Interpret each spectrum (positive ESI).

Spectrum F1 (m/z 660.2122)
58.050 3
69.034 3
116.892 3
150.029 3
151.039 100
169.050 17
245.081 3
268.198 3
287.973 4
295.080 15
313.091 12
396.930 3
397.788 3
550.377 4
Ion C28H38NO17+, likely [M+NH4]+ of C28H34O17; structure open. Likely class: Tannins. Eluted at 3.7 min.
Annotated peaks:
- 151.039 C8H7O3+
- 169.050 C8H9O4+
- 295.080 C14H15O7+
- 313.091 C14H17O8+
Ranked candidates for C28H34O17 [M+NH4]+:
- Brartemicin, Cc1cc(O)cc(O)c1C(=O)OCC1OC(OC2OC(COC(=O)c3c(C)cc(O)cc3O)C(O)C(O)C2O)C(O)C(O)C1O, p=0.24
- COc1cc(C(=O)OCC2OC(OC3OC(COC(=O)c4ccc(O)c(OC)c4)C(O)C(O)C3O)C(O)C(O)C2O)ccc1O (in silico), p=0.09
- COc1ccc(C(=O)OCC2OC(OC3OC(COC(=O)c4ccc(OC)cc4O)C(O)C(O)C3O)C(O)C(O)C2O)c(O)c1, p=0.05
- not listed, p=0.62

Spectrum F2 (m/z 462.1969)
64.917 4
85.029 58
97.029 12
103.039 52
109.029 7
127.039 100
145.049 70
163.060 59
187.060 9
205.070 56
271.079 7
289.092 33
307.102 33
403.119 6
Ion C20H32NO11+, likely [M+NH4]+ of C20H28O11; structure open. Likely class: Saccharolipids. Eluted at 4.1 min.
Annotated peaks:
- 85.029 C4H5O2+
- 97.029 C5H5O2+
- 103.039 C4H7O3+
- 109.029 C6H5O2+
- 127.039 C6H7O3+
- 145.049 C6H9O4+
- 163.060 C6H11O5+
- 187.060 C8H11O5+
- 205.070 C8H13O6+
- 289.092 C12H17O8+ loss of C8H15NO3
- 307.102 C12H19O9+ loss of C8H13NO2
Ranked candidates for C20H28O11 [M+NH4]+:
- CC(O)(CC(=O)O)CC(=O)OCC1OC(OCCc2ccc(O)cc2)C(O)C(O)C1O (in silico), p=0.19
- not listed, p=0.81

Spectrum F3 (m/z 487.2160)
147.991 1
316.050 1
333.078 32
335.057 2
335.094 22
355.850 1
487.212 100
Unknown. Eluted at 4.1 min.

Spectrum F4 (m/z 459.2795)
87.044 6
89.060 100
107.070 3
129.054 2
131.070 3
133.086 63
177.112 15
C20H42O11, seen as [M+H]+; assigned to decaethylene glycol, OCCOCCOCCOCCOCCOCCOCCOCCOCCOCCO. Likely class: Organooxygen compounds. Eluted at 4.0 min.
Annotated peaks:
- 87.044 C4H7O2+
- 89.060 C4H9O2+ from *CCOCCO
- 133.086 C6H13O3+ from *CCOCCOCCO
- 177.112 C8H17O4+ from *CCOCCOCCOCCO
Ranked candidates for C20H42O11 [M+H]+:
- decaethylene glycol, OCCOCCOCCOCCOCCOCCOCCOCCOCCOCCO, p=0.91
- not listed, p=0.09

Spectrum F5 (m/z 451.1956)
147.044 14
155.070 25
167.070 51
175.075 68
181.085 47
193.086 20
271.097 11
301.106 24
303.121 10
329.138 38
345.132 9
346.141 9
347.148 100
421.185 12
Ion C23H31O9+, likely [M+H]+ of C23H30O9; structure open. Eluted at 4.4 min.
Annotated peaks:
- 147.044 C9H7O2+
- 155.070 C8H11O3+
- 167.070 C9H11O3+
- 175.075 C11H11O2+
- 181.085 C10H13O3+
- 193.086 C11H13O3+
- 271.097 C16H15O4+ loss of C7H16O5
- 329.138 C19H21O5+ loss of C4H10O4
- 345.132 C19H21O6+ loss of C4H10O3
- 347.148 C19H23O6+ loss of C4H8O3
- 421.185 C22H29O8+ loss of CH2O

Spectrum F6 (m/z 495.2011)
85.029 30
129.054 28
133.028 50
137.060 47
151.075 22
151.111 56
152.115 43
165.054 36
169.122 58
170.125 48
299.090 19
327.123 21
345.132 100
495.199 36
Level 4: C28H31O8+. Eluted at 4.3 min.
Annotated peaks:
- 85.029 C4H5O2+
- 129.054 C6H9O3+
- 133.028 C8H5O2+
- 137.060 C8H9O2+
- 151.075 C9H11O2+
- 151.111 C10H15O+
- 165.054 C9H9O3+
- 169.122 C10H17O2+
- 327.123 C19H19O5+ loss of C9H12O3
- 345.132 C19H21O6+ loss of C9H10O2
- 495.199 precursor

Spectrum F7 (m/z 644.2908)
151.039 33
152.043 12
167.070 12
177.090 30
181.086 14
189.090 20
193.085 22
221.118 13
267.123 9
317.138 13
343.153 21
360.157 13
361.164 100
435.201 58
Ion C30H46NO14+, likely [M+NH4]+ of C30H42O14; structure open. Eluted at 4.5 min.
Annotated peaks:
- 151.039 C8H7O3+
- 167.070 C9H11O3+
- 177.090 C11H13O2+
- 181.086 C10H13O3+
- 189.090 C12H13O2+
- 193.085 C11H13O3+
- 221.118 C13H17O3+
- 267.123 C14H19O5+
- 317.138 C18H21O5+
- 343.153 C20H23O5+
- 360.157 C20H24O6+•
- 361.164 C20H25O6+
- 435.201 C23H31O8+
Ranked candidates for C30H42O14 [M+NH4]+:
- COc1cc(C2Oc3c(OC)cc(CCCO)cc3C2COC2OC(CO)C(O)C(O)C2O)cc(OC)c1OC(CO)CO, p=0.34
- not listed, p=0.66

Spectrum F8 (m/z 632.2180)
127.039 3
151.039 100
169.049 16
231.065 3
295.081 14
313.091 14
Ion C27H38NO16+, likely [M+NH4]+ of C27H34O16; structure open. Likely class: Tannins. Eluted at 3.7 min.
Annotated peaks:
- 151.039 C8H7O3+
- 169.049 C8H9O4+
- 295.081 C14H15O7+
- 313.091 C14H17O8+

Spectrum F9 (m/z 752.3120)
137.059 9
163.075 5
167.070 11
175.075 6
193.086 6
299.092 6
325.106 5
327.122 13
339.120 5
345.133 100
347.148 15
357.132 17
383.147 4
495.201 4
Ion C36H50NO16+, likely [M+NH4]+ of C36H46O16; structure open. Eluted at 4.4 min.
Annotated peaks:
- 137.059 C8H9O2+
- 163.075 C10H11O2+
- 167.070 C9H11O3+
- 175.075 C11H11O2+
- 193.086 C11H13O3+
- 299.092 C17H15O5+
- 325.106 C19H17O5+
- 327.122 C19H19O5+
- 345.133 C19H21O6+
- 347.148 C19H23O6+
- 495.201 C28H31O8+

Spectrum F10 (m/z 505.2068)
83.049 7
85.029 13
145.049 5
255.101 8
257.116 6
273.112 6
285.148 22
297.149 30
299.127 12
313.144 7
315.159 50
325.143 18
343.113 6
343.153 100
Ion formula C26H33O10+; adduct and structure open. Eluted at 4.3 min.
Annotated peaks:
- 83.049 C5H7O+
- 85.029 C4H5O2+
- 145.049 C6H9O4+
- 255.101 C16H15O3+
- 257.116 C16H17O3+
- 273.112 C16H17O4+
- 285.148 C18H21O3+
- 297.149 C19H21O3+
- 299.127 C18H19O4+
- 315.159 C19H23O4+ loss of C7H10O6
- 325.143 C20H21O4+ loss of C6H12O6
- 343.153 C20H23O5+ loss of C6H10O5

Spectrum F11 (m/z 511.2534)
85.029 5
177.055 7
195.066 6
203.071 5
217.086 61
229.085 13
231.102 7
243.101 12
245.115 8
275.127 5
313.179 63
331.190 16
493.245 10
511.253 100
Ion C26H39O10+, likely [M+H]+ of C26H38O10; structure open. Likely class: Prenol lipids. Eluted at 3.9 min.
Annotated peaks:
- 85.029 C4H5O2+
- 177.055 C10H9O3+
- 195.066 C10H11O4+
- 203.071 C12H11O3+
- 217.086 C13H13O3+
- 229.085 C14H13O3+
- 231.102 C14H15O3+
- 243.101 C15H15O3+
- 275.127 C16H19O4+
- 313.179 C20H25O3+ loss of C6H14O7
- 331.190 C20H27O4+ loss of C6H12O6
- 511.253 precursor

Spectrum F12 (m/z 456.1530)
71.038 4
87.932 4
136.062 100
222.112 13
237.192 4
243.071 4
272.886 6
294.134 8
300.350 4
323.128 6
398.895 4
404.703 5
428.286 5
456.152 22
No annotation. Eluted at 1.9 min.

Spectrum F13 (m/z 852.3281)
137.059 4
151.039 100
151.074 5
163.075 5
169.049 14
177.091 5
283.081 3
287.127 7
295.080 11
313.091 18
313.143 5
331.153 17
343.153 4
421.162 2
Ion C40H54NO19+, likely [M+NH4]+ of C40H50O19; structure open. Likely class: Tannins. Eluted at 4.5 min.
Annotated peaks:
- 151.039 C8H7O3+
- 151.074 C9H11O2+
- 163.075 C10H11O2+
- 169.049 C8H9O4+
- 177.091 C11H13O2+
- 287.127 C17H19O4+
- 295.080 C14H15O7+
- 313.091 C14H17O8+
- 313.143 C19H21O4+
- 331.153 C19H23O5+

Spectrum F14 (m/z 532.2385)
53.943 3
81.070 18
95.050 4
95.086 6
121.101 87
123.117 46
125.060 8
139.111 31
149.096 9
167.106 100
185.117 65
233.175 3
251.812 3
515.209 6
Tentative composition C24H38NO12+. Eluted at 4.5 min.
Annotated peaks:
- 81.070 C6H9+
- 95.086 C7H11+
- 121.101 C9H13+
- 123.117 C9H15+
- 125.060 C7H9O2+
- 139.111 C9H15O+
- 149.096 C10H13O+
- 167.106 C10H15O2+
- 185.117 C10H17O3+
Ranked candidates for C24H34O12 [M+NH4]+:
- C=CC(C)(O)CCC=C(C)C(=O)OC1OC(COC(C)=O)C(OC(C)=O)C(OC(C)=O)C1OC(C)=O, p=0.11
- not listed, p=0.89

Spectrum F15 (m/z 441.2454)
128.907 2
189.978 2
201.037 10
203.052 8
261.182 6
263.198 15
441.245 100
Ion C21H38NaO8+, likely [M+Na]+ of C21H38O8; structure open. Eluted at 4.9 min.
Annotated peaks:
- 201.037 C6H10NaO6+
- 203.052 C6H12NaO6+
- 261.182 C15H26NaO2+ loss of C6H12O6
- 263.198 C15H28NaO2+ loss of C6H10O6
- 441.245 precursor

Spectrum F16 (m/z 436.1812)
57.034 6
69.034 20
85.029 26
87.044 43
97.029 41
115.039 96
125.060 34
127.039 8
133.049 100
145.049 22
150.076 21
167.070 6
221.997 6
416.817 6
Ion formula C18H30NO11+; adduct and structure open. Eluted at 3.8 min.
Annotated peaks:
- 57.034 C3H5O+
- 69.034 C4H5O+
- 85.029 C4H5O2+
- 87.044 C4H7O2+
- 97.029 C5H5O2+
- 115.039 C5H7O3+
- 125.060 C7H9O2+
- 127.039 C6H7O3+
- 133.049 C5H9O4+
- 145.049 C6H9O4+
- 150.076 C5H12NO4+
- 167.070 C9H11O3+

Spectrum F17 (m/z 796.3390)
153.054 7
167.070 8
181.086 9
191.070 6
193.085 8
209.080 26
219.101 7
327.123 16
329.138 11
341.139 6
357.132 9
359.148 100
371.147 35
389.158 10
Ion C38H54NO17+, likely [M+NH4]+ of C38H50O17; structure open. Eluted at 4.8 min.
Annotated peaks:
- 153.054 C8H9O3+
- 167.070 C9H11O3+
- 181.086 C10H13O3+
- 191.070 C11H11O3+
- 193.085 C11H13O3+
- 209.080 C11H13O4+
- 219.101 C13H15O3+
- 327.123 C19H19O5+
- 329.138 C19H21O5+
- 341.139 C20H21O5+
- 359.148 C20H23O6+
- 389.158 C21H25O7+

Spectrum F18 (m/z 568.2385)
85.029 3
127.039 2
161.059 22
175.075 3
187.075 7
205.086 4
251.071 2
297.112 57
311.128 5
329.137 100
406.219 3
Ion C27H38NO12+, likely [M+NH4]+ of C27H34O12; structure open. Eluted at 4.6 min.
Annotated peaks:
- 161.059 C10H9O2+
- 187.075 C12H11O2+
- 205.086 C12H13O3+
- 297.112 C18H17O4+
- 311.128 C19H19O4+
- 329.137 C19H21O5+

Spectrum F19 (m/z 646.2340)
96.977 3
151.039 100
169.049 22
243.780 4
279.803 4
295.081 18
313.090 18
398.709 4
Ion C28H40NO16+, likely [M+NH4]+ of C28H36O16; structure open. Likely class: Tannins. Eluted at 3.7 min.
Annotated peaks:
- 151.039 C8H7O3+
- 169.049 C8H9O4+
- 295.081 C14H15O7+

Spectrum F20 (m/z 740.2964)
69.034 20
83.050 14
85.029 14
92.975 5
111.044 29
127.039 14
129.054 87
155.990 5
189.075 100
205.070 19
Ion C31H50NO19+, likely [M+NH4]+ of C31H46O19; structure open. Eluted at 4.5 min.
Annotated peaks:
- 69.034 C4H5O+
- 83.050 C5H7O+
- 85.029 C4H5O2+
- 111.044 C6H7O2+
- 127.039 C6H7O3+
- 129.054 C6H9O3+
- 189.075 C8H13O5+
- 205.070 C8H13O6+

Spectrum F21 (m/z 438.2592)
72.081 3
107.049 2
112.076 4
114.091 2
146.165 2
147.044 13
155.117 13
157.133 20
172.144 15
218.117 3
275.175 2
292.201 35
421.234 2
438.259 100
Ion C22H36N3O6+, likely [M+H]+ of C22H35N3O6; structure open. Likely class: Organooxygen compounds. Eluted at 1.9 min.
Annotated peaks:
- 72.081 C4H10N+
- 107.049 C7H7O+
- 112.076 C6H10NO+
- 114.091 C6H12NO+
- 146.165 C7H20N3+
- 147.044 C9H7O2+
- 155.117 C8H15N2O+
- 157.133 C8H17N2O+
- 172.144 C8H18N3O+
- 218.117 C13H16NO2+
- 275.175 C16H23N2O2+ loss of C6H13NO4
- 292.201 C16H26N3O2+ loss of C6H10O4
- 421.234 C22H33N2O6+ loss of NH3
- 438.259 precursor

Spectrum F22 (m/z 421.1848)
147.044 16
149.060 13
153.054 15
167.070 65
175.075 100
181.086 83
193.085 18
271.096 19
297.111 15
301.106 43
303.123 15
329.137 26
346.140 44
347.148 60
Ion C22H29O8+, likely [M+H]+ of C22H28O8; structure open. Eluted at 4.4 min.
Annotated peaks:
- 147.044 C9H7O2+
- 149.060 C9H9O2+
- 153.054 C8H9O3+
- 167.070 C9H11O3+
- 175.075 C11H11O2+
- 181.086 C10H13O3+
- 193.085 C11H13O3+
- 271.096 C16H15O4+ loss of C6H14O4
- 301.106 C17H17O5+ loss of C5H12O3
- 303.123 C17H19O5+ loss of C5H10O3
- 329.137 C19H21O5+ loss of C3H8O3
- 346.140 C19H22O6+•
- 347.148 C19H23O6+ loss of C3H6O2

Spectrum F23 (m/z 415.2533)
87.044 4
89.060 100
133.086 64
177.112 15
Level 3: C18H38O10 | [M+H]+ | Nonaethylene glycol or isomer | OCCOCCOCCOCCOCCOCCOCCOCCOCCO. Belongs to Organooxygen compounds. Eluted at 3.9 min.
Annotated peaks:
- 87.044 C4H7O2+
- 89.060 C4H9O2+
- 133.086 C6H13O3+
- 177.112 C8H17O4+

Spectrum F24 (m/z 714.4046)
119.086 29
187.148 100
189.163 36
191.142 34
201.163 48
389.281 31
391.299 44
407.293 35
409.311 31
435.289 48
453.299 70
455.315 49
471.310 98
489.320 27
Level 3: related to the [M+NH4]+ ion of Glucopyranose, 1-O-[(2alpha,3beta,5xi,9xi,18xi)-2,3,19,24-tetrahydroxy-24,28-dioxoolean-12-en-28-yl]-, CC1(C)CCC2(C(=O)OC3OC(CO)C(O)C(O)C3O)CCC3(C)C(=CCC4C5(C)CC(O)C(O)C(C)(C(=O)O)C5CCC43C)C2C1O, with +O (+15.9949 Da). So [M+NH4]+ of C36H56O13. The link is tentative. Eluted at 4.7 min.
Annotated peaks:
- 119.086 C9H11+
- 187.148 C14H19+
- 189.163 C14H21+
- 191.142 C13H19O+
- 201.163 C15H21+
- 391.299 C28H39O+
- 409.311 C28H41O2+
- 455.315 C29H43O4+
- 471.310 C29H43O5+
- 489.320 C29H45O6+

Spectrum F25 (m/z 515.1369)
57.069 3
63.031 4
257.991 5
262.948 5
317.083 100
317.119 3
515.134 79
Unknown. Eluted at 2.0 min.

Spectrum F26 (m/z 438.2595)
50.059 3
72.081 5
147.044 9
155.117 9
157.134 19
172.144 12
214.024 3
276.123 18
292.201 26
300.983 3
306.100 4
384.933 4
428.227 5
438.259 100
Ion C22H36N3O6+, likely [M+H]+ of C22H35N3O6; structure open. Likely class: Organooxygen compounds. Eluted at 2.3 min.
Annotated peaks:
- 72.081 C4H10N+
- 147.044 C9H7O2+
- 155.117 C8H15N2O+
- 157.134 C8H17N2O+
- 172.144 C8H18N3O+
- 276.123 C15H18NO4+ loss of C7H18N2O2
- 292.201 C16H26N3O2+ loss of C6H10O4
- 438.259 precursor

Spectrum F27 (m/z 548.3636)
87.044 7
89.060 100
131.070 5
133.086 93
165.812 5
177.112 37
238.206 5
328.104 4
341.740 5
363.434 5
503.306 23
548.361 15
Ion C24H54NO12+, likely [M+NH4]+ of C24H50O12; structure open. Likely class: Organooxygen compounds. Eluted at 4.1 min.
Annotated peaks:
- 87.044 C4H7O2+
- 89.060 C4H9O2+
- 131.070 C6H11O3+
- 133.086 C6H13O3+
- 177.112 C8H17O4+
- 503.306 C22H47O12+ loss of C2H7N
- 548.361 precursor
Ranked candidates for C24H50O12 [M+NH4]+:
- CCOCCOCCOCCOCCOCCOCCOCCOCCOCCOCCOCCO (in silico), p=0.13
- not listed, p=0.87

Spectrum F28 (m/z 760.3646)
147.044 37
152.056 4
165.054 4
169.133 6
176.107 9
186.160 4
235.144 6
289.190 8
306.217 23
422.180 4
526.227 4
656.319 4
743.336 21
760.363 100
Not annotated. Eluted at 1.9 min.

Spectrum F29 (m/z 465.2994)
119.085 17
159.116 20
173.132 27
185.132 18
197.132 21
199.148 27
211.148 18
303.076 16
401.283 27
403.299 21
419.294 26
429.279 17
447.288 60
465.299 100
Ion formula C30H41O4+; adduct and structure open. Eluted at 4.7 min.
Annotated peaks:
- 119.085 C9H11+
- 159.116 C12H15+
- 173.132 C13H17+
- 185.132 C14H17+
- 197.132 C15H17+
- 199.148 C15H19+
- 211.148 C16H19+
- 401.283 C29H37O+ loss of CH2O2 + H2O
- 403.299 C29H39O+ loss of CH2O3
- 419.294 C29H39O2+ loss of CH2O2
- 429.279 C30H37O2+ loss of 2 H2O
- 447.288 C30H39O3+ loss of H2O
- 465.299 precursor

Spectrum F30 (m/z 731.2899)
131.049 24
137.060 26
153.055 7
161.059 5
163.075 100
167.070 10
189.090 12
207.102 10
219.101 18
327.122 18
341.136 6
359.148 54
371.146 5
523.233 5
Ion formula C37H47O15+; adduct and structure open. Eluted at 4.9 min.
Annotated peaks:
- 131.049 C9H7O+
- 137.060 C8H9O2+
- 153.055 C8H9O3+
- 161.059 C10H9O2+
- 163.075 C10H11O2+
- 167.070 C9H11O3+
- 189.090 C12H13O2+
- 207.102 C12H15O3+
- 219.101 C13H15O3+
- 359.148 C20H23O6+
- 523.233 C30H35O8+

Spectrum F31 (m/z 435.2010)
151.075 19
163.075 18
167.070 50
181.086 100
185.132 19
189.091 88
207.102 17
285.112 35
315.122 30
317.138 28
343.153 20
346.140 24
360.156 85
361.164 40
Ion formula C23H31O8+; adduct and structure open. Eluted at 4.5 min.
Annotated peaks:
- 151.075 C9H11O2+
- 163.075 C10H11O2+
- 167.070 C9H11O3+
- 181.086 C10H13O3+
- 185.132 C14H17+
- 189.091 C12H13O2+
- 207.102 C12H15O3+
- 285.112 C17H17O4+ loss of C6H14O4
- 315.122 C18H19O5+ loss of C5H12O3
- 317.138 C18H21O5+ loss of C5H10O3
- 343.153 C20H23O5+ loss of C3H8O3
- 346.140 C19H22O6+•
- 360.156 C20H24O6+•
- 361.164 C20H25O6+ loss of C3H6O2

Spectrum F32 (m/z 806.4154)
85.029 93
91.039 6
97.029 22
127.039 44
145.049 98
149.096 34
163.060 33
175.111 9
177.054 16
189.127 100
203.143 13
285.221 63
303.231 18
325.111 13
Ion C38H64NO17+, likely [M+NH4]+ of C38H60O17; structure open. Likely class: Prenol lipids. Eluted at 4.7 min.
Annotated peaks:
- 85.029 C4H5O2+
- 91.039 C3H7O3+
- 97.029 C5H5O2+
- 127.039 C6H7O3+
- 145.049 C6H9O4+
- 149.096 C10H13O+
- 163.060 C6H11O5+
- 175.111 C12H15O+
- 177.054 C10H9O3+
- 189.127 C13H17O+
- 203.143 C14H19O+
- 285.221 C20H29O+
- 303.231 C20H31O2+

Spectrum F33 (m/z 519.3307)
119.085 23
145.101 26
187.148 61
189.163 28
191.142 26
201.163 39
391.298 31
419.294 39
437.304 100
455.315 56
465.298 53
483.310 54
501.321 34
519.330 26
Ion formula C30H47O7+; adduct and structure open. Likely class: Prenol lipids. Eluted at 4.7 min.
Annotated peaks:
- 119.085 C9H11+
- 145.101 C11H13+
- 187.148 C14H19+
- 189.163 C14H21+
- 191.142 C13H19O+
- 201.163 C15H21+
- 419.294 C29H39O2+ loss of CH8O5
- 437.304 C29H41O3+ loss of CH6O4
- 455.315 C29H43O4+ loss of CH2O2 + H2O
- 483.310 C30H43O5+ loss of 2 H2O
- 501.321 C30H45O6+ loss of H2O
- 519.330 precursor

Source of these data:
Sample origin: Plectranthus barbatus
Acquired on: Orbitrap Fusion
Setting: botanical garden, adult live plants
Material: stem
Data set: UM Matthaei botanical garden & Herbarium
Keywords: Plant peptides
